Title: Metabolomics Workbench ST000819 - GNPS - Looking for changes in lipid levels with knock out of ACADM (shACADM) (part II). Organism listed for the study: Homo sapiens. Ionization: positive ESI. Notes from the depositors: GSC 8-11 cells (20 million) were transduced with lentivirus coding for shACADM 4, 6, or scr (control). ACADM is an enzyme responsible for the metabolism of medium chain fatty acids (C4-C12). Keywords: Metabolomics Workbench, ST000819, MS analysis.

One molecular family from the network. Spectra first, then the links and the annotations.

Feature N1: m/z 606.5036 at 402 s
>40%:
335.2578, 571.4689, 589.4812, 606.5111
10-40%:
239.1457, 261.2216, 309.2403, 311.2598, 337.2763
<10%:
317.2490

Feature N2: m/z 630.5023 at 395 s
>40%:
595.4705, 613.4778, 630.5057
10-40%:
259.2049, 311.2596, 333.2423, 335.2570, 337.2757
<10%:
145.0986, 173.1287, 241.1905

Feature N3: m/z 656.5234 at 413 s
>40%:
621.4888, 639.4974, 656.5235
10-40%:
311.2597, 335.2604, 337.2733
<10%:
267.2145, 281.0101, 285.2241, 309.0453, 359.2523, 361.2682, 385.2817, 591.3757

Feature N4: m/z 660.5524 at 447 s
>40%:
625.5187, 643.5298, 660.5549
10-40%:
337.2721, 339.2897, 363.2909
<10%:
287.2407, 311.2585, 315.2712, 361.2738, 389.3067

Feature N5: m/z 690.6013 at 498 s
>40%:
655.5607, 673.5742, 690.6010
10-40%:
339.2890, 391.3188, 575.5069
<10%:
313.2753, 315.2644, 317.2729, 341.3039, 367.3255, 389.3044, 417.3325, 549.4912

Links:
N5 - N4: 30.0490 (+C2H6)
N4 - N2: 30.0501 (+C2H6)
N4 - N1: 54.0488 (+C4H6)
N4 - N3: 4.0290 (+H4)

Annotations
N4: C41H74NO5+; most likely C41H70O5 as [M+NH4]+. No structure assigned.
N5: The ion is C43H80NO5+. Likely class: Glycerolipids.
N2: C39H68NO5+; most likely C39H64O5 as [M+NH4]+. No structure assigned.
N1: [M+NH4]+ of DG 34:4, C37H64O5 (rule-based lipid annotation).
N3: The ion is C41H70NO5+.
